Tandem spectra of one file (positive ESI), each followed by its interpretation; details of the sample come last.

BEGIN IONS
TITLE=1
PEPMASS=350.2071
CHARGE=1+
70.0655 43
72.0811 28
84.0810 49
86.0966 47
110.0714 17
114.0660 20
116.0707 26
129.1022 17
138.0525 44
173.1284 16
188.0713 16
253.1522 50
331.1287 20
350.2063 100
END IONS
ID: C16H29N3NaO4+; most likely C16H29N3O4 as [M+Na]+. No structure assigned. Estimated probability 0.91. RT 1.6 min.
Annotated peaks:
- 350.2063: precursor
- 253.1522: C11H22N2NaO3+ loss of C5H7NO
- 188.0713: C11H10NO2+ loss of C5H19N2NaO2
- 173.1284: C8H17N2O2+ loss of C8H12NNaO2
- 138.0525: C5H9NNaO2+
- 129.1022: C6H13N2O+
- 116.0707: C5H10NO2+
- 114.0660: C4H8N3O+
- 110.0714: C5H8N3+
- 86.0966: C5H12N+
- 84.0810: C5H10N+
- 72.0811: C4H10N+
- 70.0655: C4H8N+

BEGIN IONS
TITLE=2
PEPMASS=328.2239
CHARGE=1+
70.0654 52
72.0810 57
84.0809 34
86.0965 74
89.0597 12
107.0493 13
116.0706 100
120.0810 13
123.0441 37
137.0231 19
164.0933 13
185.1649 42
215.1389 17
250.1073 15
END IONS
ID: C16H30N3O4+; most likely C16H29N3O4 as [M+H]+. No structure assigned. Estimated probability 0.99. RT 1.8 min.
Annotated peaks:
- 215.1389: C10H19N2O3+ loss of C6H11NO
- 185.1649: C10H21N2O+ loss of C6H9NO3
- 137.0231: C7H5O3+ loss of C9H25N3O
- 123.0441: C7H7O2+
- 120.0810: C8H10N+
- 116.0706: C5H10NO2+
- 107.0493: C7H7O+
- 86.0965: C5H12N+
- 84.0809: C5H10N+
- 72.0810: C4H10N+
- 70.0654: C4H8N+

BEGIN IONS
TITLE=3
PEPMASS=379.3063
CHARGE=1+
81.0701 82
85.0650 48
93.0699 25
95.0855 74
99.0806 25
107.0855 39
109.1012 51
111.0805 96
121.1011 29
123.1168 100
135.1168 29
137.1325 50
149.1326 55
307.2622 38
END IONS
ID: C20H43O6+; most likely C20H42O6 as [M+H]+. No structure assigned. Estimated probability 0.94. RT 2.8 min.
Annotated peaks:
- 307.2622: C20H35O2+ loss of H8O4
- 149.1326: C11H17+
- 137.1325: C10H17+
- 135.1168: C10H15+
- 123.1168: C9H15+
- 111.0805: C7H11O+
- 109.1012: C8H13+
- 107.0855: C8H11+
- 99.0806: C6H11O+
- 95.0855: C7H11+
- 93.0699: C7H9+
- 85.0650: C5H9O+
- 81.0701: C6H9+

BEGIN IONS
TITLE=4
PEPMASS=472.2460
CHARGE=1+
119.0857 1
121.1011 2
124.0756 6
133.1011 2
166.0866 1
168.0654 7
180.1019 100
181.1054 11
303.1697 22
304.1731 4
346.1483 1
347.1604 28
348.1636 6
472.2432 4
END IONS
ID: Unassigned. RT 3.2 min.

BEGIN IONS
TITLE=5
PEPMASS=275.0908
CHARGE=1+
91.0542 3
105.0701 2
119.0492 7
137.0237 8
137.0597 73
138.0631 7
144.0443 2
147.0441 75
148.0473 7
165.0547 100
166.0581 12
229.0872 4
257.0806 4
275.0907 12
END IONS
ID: C15H15O5+; most likely C15H14O5 as [M+H]+. No structure assigned. Likely class: Stilbenes. Estimated probability 0.98. RT 3.4 min.
Annotated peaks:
- 275.0907: precursor
- 229.0872: C14H13O3+ loss of CH2O2
- 165.0547: C9H9O3+ loss of C6H6O2
- 147.0441: C9H7O2+ loss of C6H8O3
- 137.0597: C8H9O2+ loss of C7H6O3
- 137.0237: C7H5O3+ loss of C8H10O2
- 119.0492: C8H7O+ loss of C7H8O4
Candidates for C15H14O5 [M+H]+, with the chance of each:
- 1,2-bis(3,4-dihydroxyphenyl)propan-1-one, CC(C(=O)c1ccc(O)c(O)c1)c1ccc(O)c(O)c1 (0.18)
- something else (0.82)

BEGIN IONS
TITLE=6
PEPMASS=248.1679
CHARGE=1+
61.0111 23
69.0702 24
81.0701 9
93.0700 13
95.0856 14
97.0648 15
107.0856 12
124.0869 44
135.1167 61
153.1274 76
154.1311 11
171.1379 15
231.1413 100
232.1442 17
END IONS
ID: Composition C12H26NO2S+; not identified further. Estimated probability 0.98. RT 3.5 min.
Annotated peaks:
- 231.1413: C12H23O2S+ loss of NH3
- 171.1379: C10H19O2+ loss of C2H7NS
- 153.1274: C10H17O+ loss of C2H9NOS
- 135.1167: C10H15+ loss of C2H11NO2S
- 107.0856: C8H11+ loss of C4H15NO2S
- 97.0648: C6H9O+ loss of C6H17NOS
- 95.0856: C7H11+ loss of C5H15NO2S
- 93.0700: C7H9+ loss of C5H17NO2S
- 81.0701: C6H9+ loss of C6H17NO2S
- 69.0702: C5H9+ loss of C7H17NO2S
- 61.0111: C2H5S+ loss of C10H21NO2

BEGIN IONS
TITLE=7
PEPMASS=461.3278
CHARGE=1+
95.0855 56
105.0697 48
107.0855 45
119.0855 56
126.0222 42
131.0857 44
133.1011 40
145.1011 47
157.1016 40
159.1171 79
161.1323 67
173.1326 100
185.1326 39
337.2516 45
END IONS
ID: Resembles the [M+H]+ spectrum of 3a,7k-chenodeoxy-cholic-acid (CC(CCC(=O)O)C1CCC2C3C(=O)CC4CC(O)CCC4(C)C3CCC12C, m/z 391.2843); the precursor differs by +C4H6O. Likely C28H44O5, observed as [M+H]+. The scaffold is a hypothesis. RT 3.6 min.
Annotated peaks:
- 185.1326: C14H17+
- 173.1326: C13H17+
- 161.1323: C12H17+
- 159.1171: C12H15+
- 157.1016: C12H13+
- 145.1011: C11H13+
- 133.1011: C10H13+
- 131.0857: C10H11+
- 119.0855: C9H11+
- 107.0855: C8H11+
- 105.0697: C8H9+
- 95.0855: C7H11+

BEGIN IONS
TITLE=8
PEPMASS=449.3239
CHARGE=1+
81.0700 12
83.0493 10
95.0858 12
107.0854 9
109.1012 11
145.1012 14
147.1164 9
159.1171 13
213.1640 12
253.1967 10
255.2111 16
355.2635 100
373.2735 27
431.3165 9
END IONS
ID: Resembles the [M+H]+ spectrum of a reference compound (CC(CCC(=O)OCC=CCO)C1CCC2C3C(O)C(O)C4CC(O)CCC4(C)C3CCC12C, m/z 479.3367); the precursor differs by -CH2O. Formula C27H44O5, [M+H]+. The link is tentative. RT 3.7 min.
Annotated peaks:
- 431.3165: C27H43O4+ loss of H2O
- 373.2735: C24H37O3+ loss of C3H8O2
- 355.2635: C24H35O2+ loss of C3H10O3
- 213.1640: C16H21+
- 159.1171: C12H15+
- 147.1164: C11H15+
- 145.1012: C11H13+
- 109.1012: C8H13+
- 107.0854: C8H11+
- 95.0858: C7H11+
- 81.0700: C6H9+

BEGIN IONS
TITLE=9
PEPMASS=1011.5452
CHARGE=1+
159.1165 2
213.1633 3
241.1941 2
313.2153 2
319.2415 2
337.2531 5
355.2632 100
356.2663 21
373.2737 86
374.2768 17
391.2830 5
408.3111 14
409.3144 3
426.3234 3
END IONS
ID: Unknown. RT 3.7 min.

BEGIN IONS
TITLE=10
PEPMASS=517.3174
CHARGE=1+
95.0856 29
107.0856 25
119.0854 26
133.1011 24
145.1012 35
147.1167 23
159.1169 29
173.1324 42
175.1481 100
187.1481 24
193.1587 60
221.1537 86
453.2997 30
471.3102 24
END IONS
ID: C30H45O7+; most likely C30H44O7 as [M+H]+. No structure assigned. Likely class: Prenol lipids. Estimated probability 0.94. RT 3.9 min.
Annotated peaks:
- 471.3102: C29H43O5+ loss of CH2O2
- 453.2997: C29H41O4+ loss of CH2O2 + H2O
- 221.1537: C14H21O2+
- 193.1587: C13H21O+
- 187.1481: C14H19+
- 175.1481: C13H19+
- 173.1324: C13H17+
- 159.1169: C12H15+
- 147.1167: C11H15+
- 145.1012: C11H13+
- 133.1011: C10H13+
- 119.0854: C9H11+
- 107.0856: C8H11+
- 95.0856: C7H11+

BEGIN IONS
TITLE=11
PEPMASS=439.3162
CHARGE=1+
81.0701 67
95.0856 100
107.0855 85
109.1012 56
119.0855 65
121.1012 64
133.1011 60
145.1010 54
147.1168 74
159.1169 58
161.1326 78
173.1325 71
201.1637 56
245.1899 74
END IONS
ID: Composition C24H43N2O5+; not identified further. This ion alone may not settle the call. Estimated probability 0.90. RT 4.0 min.
Annotated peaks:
- 245.1899: C17H25O+ loss of C7H18N2O4
- 201.1637: C15H21+
- 173.1325: C13H17+
- 161.1326: C12H17+
- 159.1169: C12H15+
- 147.1168: C11H15+
- 145.1010: C11H13+
- 133.1011: C10H13+
- 119.0855: C9H11+
- 109.1012: C8H13+
- 107.0855: C8H11+
- 95.0856: C7H11+
- 81.0701: C6H9+

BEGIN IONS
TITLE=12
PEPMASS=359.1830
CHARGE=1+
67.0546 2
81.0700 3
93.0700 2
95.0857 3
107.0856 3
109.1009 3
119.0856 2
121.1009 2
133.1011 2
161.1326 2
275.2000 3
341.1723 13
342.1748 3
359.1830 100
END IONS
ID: C19H28NaO5+; most likely C19H28O5 as [M+Na]+. No structure assigned. Estimated probability 0.93. RT 4.3 min.
Annotated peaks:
- 359.1830: precursor
- 341.1723: C19H26NaO4+ loss of H2O
- 161.1326: C12H17+ loss of C7H11NaO5
- 133.1011: C10H13+
- 119.0856: C9H11+
- 109.1009: C8H13+
- 107.0856: C8H11+
- 95.0857: C7H11+
- 93.0700: C7H9+
- 81.0700: C6H9+
- 67.0546: C5H7+

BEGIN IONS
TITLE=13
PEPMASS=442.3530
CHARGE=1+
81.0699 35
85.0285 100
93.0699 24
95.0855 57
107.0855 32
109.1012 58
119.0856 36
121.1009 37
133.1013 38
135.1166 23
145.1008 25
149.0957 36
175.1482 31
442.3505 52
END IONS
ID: Composition C25H48NO5+; not identified further. Estimated probability 0.95. RT 4.6 min.
Annotated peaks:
- 442.3505: precursor
- 175.1482: C13H19+
- 149.0957: C10H13O+
- 145.1008: C11H13+
- 135.1166: C10H15+
- 133.1013: C10H13+
- 119.0856: C9H11+
- 109.1012: C8H13+
- 107.0855: C8H11+
- 95.0855: C7H11+
- 93.0699: C7H9+
- 85.0285: C4H5O2+
- 81.0699: C6H9+

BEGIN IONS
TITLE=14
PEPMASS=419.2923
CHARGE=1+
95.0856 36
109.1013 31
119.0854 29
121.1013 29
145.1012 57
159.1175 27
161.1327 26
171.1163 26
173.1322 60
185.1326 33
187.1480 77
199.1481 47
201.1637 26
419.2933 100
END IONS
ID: Composition C29H39O2+; not identified further. Estimated probability 0.91. RT 4.7 min.
Annotated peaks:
- 419.2933: precursor
- 201.1637: C15H21+
- 199.1481: C15H19+
- 187.1480: C14H19+
- 185.1326: C14H17+
- 173.1322: C13H17+
- 171.1163: C13H15+
- 161.1327: C12H17+
- 159.1175: C12H15+
- 145.1012: C11H13+
- 119.0854: C9H11+
- 109.1013: C8H13+
- 95.0856: C7H11+

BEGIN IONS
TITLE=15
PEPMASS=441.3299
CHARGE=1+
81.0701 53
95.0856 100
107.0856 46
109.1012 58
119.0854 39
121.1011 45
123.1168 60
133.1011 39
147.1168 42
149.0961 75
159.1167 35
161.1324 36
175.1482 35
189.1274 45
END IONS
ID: Formula only (level 4): C24H44N2O5, [M+H]+. RT 4.8 min.
Annotated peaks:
- 189.1274: C13H17O+
- 175.1482: C13H19+
- 161.1324: C12H17+
- 159.1167: C12H15+
- 149.0961: C10H13O+
- 147.1168: C11H15+
- 133.1011: C10H13+
- 123.1168: C9H15+
- 119.0854: C9H11+
- 109.1012: C8H13+
- 107.0856: C8H11+
- 95.0856: C7H11+
- 81.0701: C6H9+

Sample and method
Sample origin: Mus musculus
Acquired on: Q Exactive
Preparation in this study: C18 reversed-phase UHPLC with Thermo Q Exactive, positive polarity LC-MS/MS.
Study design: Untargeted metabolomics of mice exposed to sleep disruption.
Treatment: sleep disruption (group not specified)
Method: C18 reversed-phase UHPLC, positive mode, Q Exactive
Strain: C57BL/6N
Dataset: ONR MouseStudy
Repository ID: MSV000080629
